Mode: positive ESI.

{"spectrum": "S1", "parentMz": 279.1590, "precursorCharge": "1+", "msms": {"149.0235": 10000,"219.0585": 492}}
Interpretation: Ion C16H23O4+, likely [M+H]+ of C16H22O4; structure open. Class: Benzene and substituted derivatives. Observed at 184 s.
Possible structures for C16H22O4 [M+H]+ (probability): Dibutyl phthalate, CCCCOC(=O)c1ccccc1C(=O)OCCCC: 35%; Diisobutyl phthalate, CC(C)COC(=O)c1ccccc1C(=O)OCC(C)C: 7%; Octyl hydrogen phthalate, CCCCCCCCOC(=O)c1ccccc1C(=O)O: 6%; not listed: 52%
Peak assignments: 149.0235 C8H5O3+

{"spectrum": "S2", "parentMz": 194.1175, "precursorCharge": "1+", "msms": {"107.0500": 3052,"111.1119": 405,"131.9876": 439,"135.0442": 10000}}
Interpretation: The ion is C11H16NO2+. Observed at 220 s.
Peak assignments: 135.0442 C8H7O2+ (loss of C3H9N); 107.0500 C7H7O+ (loss of C4H9NO)

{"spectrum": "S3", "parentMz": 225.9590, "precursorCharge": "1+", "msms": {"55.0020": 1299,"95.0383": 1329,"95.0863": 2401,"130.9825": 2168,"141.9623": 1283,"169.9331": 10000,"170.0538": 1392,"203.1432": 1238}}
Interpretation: No annotation. Observed at 171 s.

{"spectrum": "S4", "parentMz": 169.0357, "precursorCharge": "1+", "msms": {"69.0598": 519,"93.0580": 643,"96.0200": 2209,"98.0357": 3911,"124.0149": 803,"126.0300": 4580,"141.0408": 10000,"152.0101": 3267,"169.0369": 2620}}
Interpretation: C5H4N4O3, seen as [M+H]+. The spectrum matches Uric acid, O=c1[nH]c(=O)c2[nH]c(=O)[nH]c2[nH]1 (MSI level 2). Stereochemistry is not determined. Compound class: Organoheterocyclic compounds / Imidazopyrimidines. Observed at 98 s.
Peak assignments: 169.0369 precursor; 141.0408 C4H5N4O2+ (loss of CO); 126.0300 C4H4N3O2+ (loss of HNCO); 124.0149 C4H2N3O2+ (loss of CH3NO); 98.0357 C3H4N3O+ (loss of C2HNO2); 96.0200 C3H2N3O+ (loss of C2H3NO2)

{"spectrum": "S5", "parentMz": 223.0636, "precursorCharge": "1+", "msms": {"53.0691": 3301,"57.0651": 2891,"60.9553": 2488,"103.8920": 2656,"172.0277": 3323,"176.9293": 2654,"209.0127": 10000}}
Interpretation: Unknown. Observed at 52 s.

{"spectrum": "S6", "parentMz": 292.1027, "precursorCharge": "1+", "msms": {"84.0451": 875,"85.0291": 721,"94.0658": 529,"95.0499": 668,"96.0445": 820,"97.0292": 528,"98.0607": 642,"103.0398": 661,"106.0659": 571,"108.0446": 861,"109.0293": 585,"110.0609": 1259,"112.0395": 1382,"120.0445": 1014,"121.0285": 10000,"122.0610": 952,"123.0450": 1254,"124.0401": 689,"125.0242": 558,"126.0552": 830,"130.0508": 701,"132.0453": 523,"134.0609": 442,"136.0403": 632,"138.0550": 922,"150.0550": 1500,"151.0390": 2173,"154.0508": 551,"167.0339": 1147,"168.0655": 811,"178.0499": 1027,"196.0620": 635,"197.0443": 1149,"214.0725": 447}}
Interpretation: The ion is C11H18NO8+. Observed at 51 s.
Peak assignments: 197.0443 C9H9O5+ (loss of C2H9NO3); 178.0499 C9H8NO3+; 168.0655 C8H10NO3+; 167.0339 C8H7O4+; 154.0508 C7H8NO3+; 151.0390 C8H7O3+; 150.0550 C8H8NO2+; 138.0550 C7H8NO2+; 136.0403 C7H6NO2+; 134.0609 C8H8NO+; 132.0453 C8H6NO+; 130.0508 C5H8NO3+; 126.0552 C6H8NO2+; 125.0242 C6H5O3+; 124.0401 C6H6NO2+; 123.0450 C7H7O2+; 122.0610 C7H8NO+; 121.0285 C7H5O2+; 120.0445 C7H6NO+; 112.0395 C5H6NO2+; 110.0609 C6H8NO+; 109.0293 C6H5O2+; 108.0446 C6H6NO+; 106.0659 C7H8N+; 103.0398 C4H7O3+; 98.0607 C5H8NO+; 97.0292 C5H5O2+; 96.0445 C5H6NO+; 95.0499 C6H7O+; 94.0658 C6H8N+; 85.0291 C4H5O2+; 84.0451 C4H6NO+

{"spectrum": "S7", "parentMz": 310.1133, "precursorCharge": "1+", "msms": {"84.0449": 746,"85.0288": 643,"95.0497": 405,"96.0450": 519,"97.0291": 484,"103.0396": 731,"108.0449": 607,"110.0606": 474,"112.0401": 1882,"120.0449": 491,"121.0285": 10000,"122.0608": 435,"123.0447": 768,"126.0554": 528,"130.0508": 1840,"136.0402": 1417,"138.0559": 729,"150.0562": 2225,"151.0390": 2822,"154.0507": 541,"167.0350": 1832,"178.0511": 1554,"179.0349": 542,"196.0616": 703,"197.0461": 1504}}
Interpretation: Ion C11H20NO9+, likely [M+H]+ of C11H19NO9; structure open. Class: Organooxygen compounds. Observed at 53 s.
Possible structures for C11H19NO9 [M+H]+ (probability): N-acetylneuraminate, CC(=O)NC1C(O)CC(O)(C(=O)O)OC1C(O)C(O)CO: 30%; Aceneuramic acid, CC(=O)NC(C(O)CC(=O)C(=O)O)C(O)C(O)C(O)CO: 10%; CC(=O)NC1C(O)CC(O)(C(=O)O)OC(C(O)CO)C1O: 4%; CC(=O)NC1C(O)CC2(OC1C(O)C(O)CO)OC2(O)O: 4%; CC(=O)NC(C(O)C(O)CO)C1OC(O)(C(=O)O)CC1O: 4%; not listed: 48%
Peak assignments: 196.0616 C9H10NO4+; 179.0349 C9H7O4+; 178.0511 C9H8NO3+; 167.0350 C8H7O4+; 154.0507 C7H8NO3+; 151.0390 C8H7O3+; 138.0559 C7H8NO2+; 136.0402 C7H6NO2+; 130.0508 C5H8NO3+; 126.0554 C6H8NO2+; 123.0447 C7H7O2+; 122.0608 C7H8NO+; 121.0285 C7H5O2+; 120.0449 C7H6NO+; 112.0401 C5H6NO2+; 110.0606 C6H8NO+; 108.0449 C6H6NO+; 103.0396 C4H7O3+; 97.0291 C5H5O2+; 96.0450 C5H6NO+; 95.0497 C6H7O+; 85.0288 C4H5O2+; 84.0449 C4H6NO+

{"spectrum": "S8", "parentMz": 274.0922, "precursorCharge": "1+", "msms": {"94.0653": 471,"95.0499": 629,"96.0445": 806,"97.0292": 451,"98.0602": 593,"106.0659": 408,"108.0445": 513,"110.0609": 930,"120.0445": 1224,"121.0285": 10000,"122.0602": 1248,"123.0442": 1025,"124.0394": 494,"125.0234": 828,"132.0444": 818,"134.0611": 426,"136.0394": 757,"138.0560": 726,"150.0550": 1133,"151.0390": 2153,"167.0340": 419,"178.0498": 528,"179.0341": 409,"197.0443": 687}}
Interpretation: The ion is C11H16NO7+. Observed at 50 s.
Peak assignments: 197.0443 C9H9O5+ (loss of C2H7NO2); 179.0341 C9H7O4+ (loss of C2H9NO3); 178.0498 C9H8NO3+ (loss of C2H8O4); 167.0340 C8H7O4+; 151.0390 C8H7O3+; 150.0550 C8H8NO2+; 138.0560 C7H8NO2+; 136.0394 C7H6NO2+; 134.0611 C8H8NO+; 132.0444 C8H6NO+; 125.0234 C6H5O3+; 124.0394 C6H6NO2+; 123.0442 C7H7O2+; 122.0602 C7H8NO+; 121.0285 C7H5O2+; 120.0445 C7H6NO+; 110.0609 C6H8NO+; 108.0445 C6H6NO+; 106.0659 C7H8N+; 98.0602 C5H8NO+; 97.0292 C5H5O2+; 96.0445 C5H6NO+; 95.0499 C6H7O+; 94.0653 C6H8N+

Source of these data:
MS platform: Thermo Fusion
Material: metabolite standards
Run type: standard
Title: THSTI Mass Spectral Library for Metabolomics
Keywords: metabolomics, standards
